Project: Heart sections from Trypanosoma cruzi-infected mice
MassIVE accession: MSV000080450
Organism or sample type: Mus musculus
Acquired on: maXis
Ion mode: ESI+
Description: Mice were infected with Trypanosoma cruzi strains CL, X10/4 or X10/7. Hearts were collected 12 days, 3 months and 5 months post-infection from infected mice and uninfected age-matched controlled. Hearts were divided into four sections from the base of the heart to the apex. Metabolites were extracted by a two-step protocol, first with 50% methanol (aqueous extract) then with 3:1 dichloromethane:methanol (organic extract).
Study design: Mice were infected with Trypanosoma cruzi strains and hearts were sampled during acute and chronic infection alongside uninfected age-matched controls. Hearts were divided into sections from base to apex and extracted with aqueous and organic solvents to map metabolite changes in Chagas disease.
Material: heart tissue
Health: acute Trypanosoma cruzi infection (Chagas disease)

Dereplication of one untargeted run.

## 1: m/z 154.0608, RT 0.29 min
m/z 82.0531 (10.0)
m/z 83.0644 (9.0)
m/z 88.9961 (12.6)
m/z 89.0517 (4.8)
m/z 93.0452 (36.8) C5H5N2+
m/z 95.0657 (11.9)
m/z 102.0207 (10.6)
m/z 110.0726 (14.2) C5H8N3+
m/z 136.0501 (100.0) C6H6N3O+
Assignment: C6H8N3O2+; most likely C6H7N3O2 as [M+H]+. No structure assigned. (p = 0.89).
Ranked candidates for C6H7N3O2 [M+H]+: pyrazin-2-ylmethylcarbamic acid, O=C(O)NCc1cnccn1, p=17%; 2-(1H-imidazol-5-yl)ethenylcarbamic acid, O=C(O)NC=Cc1cnc[nH]1, p=3%; none of these, p=80%

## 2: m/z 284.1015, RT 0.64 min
m/z 84.0461 (4.7) C4H6NO+
m/z 110.0356 (16.8) C4H4N3O+
m/z 112.0886 (4.2)
m/z 135.0328 (37.2)
m/z 137.0471 (4.5)
m/z 152.0590 (100.0)
m/z 153.0406 (22.8) C5H5N4O2+
m/z 153.0664 (6.9) C7H9N2O2+
m/z 179.0700 (5.1)
m/z 263.9127 (4.6)
Assignment: C10H14N5O5+; most likely C10H13N5O5 as [M+H]+. No structure assigned. Class: Purine nucleosides. (p = 0.95).
Ranked candidates for C10H13N5O5 [M+H]+: Guanosine, Nc1nc2c(ncn2C2OC(CO)C(O)C2O)c(=O)[nH]1, p=41%; none of these, p=59%

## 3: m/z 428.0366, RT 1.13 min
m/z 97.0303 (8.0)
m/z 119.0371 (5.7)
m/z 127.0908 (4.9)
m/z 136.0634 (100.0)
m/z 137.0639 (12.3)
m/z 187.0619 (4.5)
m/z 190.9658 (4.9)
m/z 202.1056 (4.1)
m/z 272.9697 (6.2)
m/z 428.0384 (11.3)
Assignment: [M+H]+ of C10H15N5O10P2: Adenosine 3',5'-diphosphate, Nc1ncnc2c1ncn2C1OC(COP(=O)(O)O)C(OP(=O)(O)O)C1O, or an isomer much like it. (p = 0.93).
Ranked candidates for C10H15N5O10P2 [M+H]+: Adenosine 3',5'-diphosphate, Nc1ncnc2c1ncn2C1OC(COP(=O)(O)O)C(OP(=O)(O)O)C1O, p=48%; adenosine-2'-5'-diphosphate, Nc1ncnc2c1ncn2C1OC(COP(=O)(O)O)C(O)C1OP(=O)(O)O, p=19%; Adenosine 5'-diphosphate, Nc1ncnc2c1ncn2C1OC(COP(=O)(O)OP(=O)(O)O)C(O)C1O, p=10%; Nc1ncnc2c1ncn2C1(P(=O)(O)OP(=O)(O)O)OC(CO)C(O)C1O, p=3%; none of these, p=20%

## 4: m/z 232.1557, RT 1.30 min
m/z 74.9580 (10.7)
m/z 85.0297 (100.0) C4H5O2+
m/z 90.9508 (11.4)
m/z 117.9693 (10.7)
m/z 118.9426 (9.8)
m/z 131.0009 (10.1)
m/z 131.9776 (12.9)
m/z 146.9340 (10.7)
m/z 153.9398 (10.7)
m/z 232.1562 (10.4) C11H22NO4+ precursor
Assignment: Best ion formula, uncertain: C11H22NO4+. (p = 0.90)

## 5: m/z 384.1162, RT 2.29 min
m/z 84.0833 (39.0)
m/z 86.0990 (16.5)
m/z 136.0638 (60.7)
m/z 148.0628 (21.5) C6H6N5+
m/z 162.0788 (75.7)
m/z 188.0590 (63.5)
m/z 192.0537 (34.4)
m/z 234.0610 (15.9)
m/z 252.0735 (100.0) C9H10N5O4+
m/z 384.1198 (16.4) C14H18N5O8+ precursor
Assignment: [M+H]+ of C14H17N5O8. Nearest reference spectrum S-N6-succinyladenosine, O=C(O)CC(Nc1ncnc2c1ncn2C1OC(CO)C(O)C1O)C(=O)O; the fit is partial, so an isomer is as likely.

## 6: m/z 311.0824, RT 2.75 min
m/z 80.0517 (12.3)
m/z 92.0519 (100.0) C3H10NS+
m/z 108.0463 (91.5)
m/z 110.0626 (18.3)
m/z 154.0638 (28.7)
m/z 156.0130 (24.1) C6H6NO2S+ (piece *S(=O)(=O)c1ccc(N)cc1)
m/z 156.0787 (93.8)
m/z 173.0612 (15.7)
m/z 245.1043 (12.2) C12H13N4O2+
m/z 311.0839 (38.6) C12H15N4O4S+ precursor
Assignment: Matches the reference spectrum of Sulfadimethoxine. Formula C12H14N4O4S, ion [M+H]+, structure COc1cc(NS(=O)(=O)c2ccc(N)cc2)nc(OC)n1.

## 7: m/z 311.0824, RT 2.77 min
m/z 80.0523 (14.1)
m/z 92.0517 (89.6) C3H10NS+
m/z 108.0466 (100.0)
m/z 110.0624 (20.6)
m/z 141.0552 (22.2) C7H9O3+
m/z 154.0631 (27.9)
m/z 156.0132 (30.3)
m/z 156.0787 (92.2)
m/z 173.0610 (17.1)
m/z 311.0829 (46.4) C12H15N4O4S+ precursor
Assignment: Level 2: Sulfadimethoxine | C12H14N4O4S | [M+H]+ | c1(NS(=O)(=O)c2ccc(N)cc2)cc(OC)nc(OC)n1 No standard was run, so an isomer is possible.

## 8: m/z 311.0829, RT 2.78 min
m/z 80.0515 (16.1)
m/z 92.0525 (100.0) C3H10NS+
m/z 108.0466 (97.1)
m/z 110.0633 (19.0)
m/z 141.0557 (22.4) C7H9O3+
m/z 154.0635 (21.6)
m/z 156.0133 (24.8)
m/z 156.0786 (80.6)
m/z 173.0613 (20.8)
m/z 311.0823 (53.3) C12H15N4O4S+ precursor
Assignment: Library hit: Sulfadimethoxine; C12H14N4O4S; [M+H]+; COc1cc(NS(=O)(=O)c2ccc(N)cc2)nc(OC)n1.

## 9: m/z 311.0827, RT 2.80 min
m/z 80.0510 (10.7) C5H6N+
m/z 92.0516 (100.0) C3H10NS+
m/z 108.0471 (89.0) C3H10NOS+
m/z 110.0631 (16.9)
m/z 141.0551 (11.6) C7H9O3+
m/z 154.0634 (34.6)
m/z 156.0122 (19.1) C6H6NO2S+
m/z 156.0791 (89.9)
m/z 173.0624 (10.5) C8H13O2S+
m/z 311.0840 (37.6) C12H15N4O4S+ precursor
Assignment: Level 3: C12H14N4O4S | [M+H]+ | Sulfadimethoxine or isomer | COc1cc(NS(=O)(=O)c2ccc(N)cc2)nc(OC)n1 Ambiguous: Sulfadoxine (COc1ncnc(NS(=O)(=O)c2ccc(N)cc2)c1OC) fits too.

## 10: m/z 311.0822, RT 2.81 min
m/z 92.0522 (86.7) C3H10NS+
m/z 93.0571 (21.4)
m/z 108.0466 (92.4)
m/z 110.0619 (21.5)
m/z 154.0610 (27.3) C6H8N3O2+
m/z 155.0719 (18.3) C8H11O3+
m/z 156.0132 (26.2)
m/z 156.0796 (100.0) C11H10N+
m/z 173.0611 (19.1)
m/z 311.0826 (59.8) C12H15N4O4S+ precursor
Assignment: Level 3: C12H14N4O4S | [M+H]+ | Sulfadimethoxine or isomer | COc1cc(NS(=O)(=O)c2ccc(N)cc2)nc(OC)n1

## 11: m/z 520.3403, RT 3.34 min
m/z 86.0984 (43.8)
m/z 87.1037 (4.2)
m/z 98.9872 (7.7)
m/z 125.0016 (42.8) C2H6O4P+
m/z 184.0750 (100.0)
m/z 185.0782 (5.4)
m/z 520.3387 (6.9) C26H51NO7P+ precursor
Assignment: Lipid: LPC 18:2 (C26H50NO7P, [M+H]+). The chain is known only by its carbons and double bonds.

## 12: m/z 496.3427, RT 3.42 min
m/z 86.0993 (62.9)
m/z 98.9867 (9.5)
m/z 104.1093 (21.6)
m/z 125.0015 (48.5) C2H6O4P+
m/z 184.0757 (100.0) C12H10NO+
m/z 185.0788 (5.3)
m/z 494.3238 (4.5)
m/z 496.3435 (17.1) C24H51NO7P+ precursor
Assignment: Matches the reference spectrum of LPC 16:0: C24H51NO7P, ion [M]+.
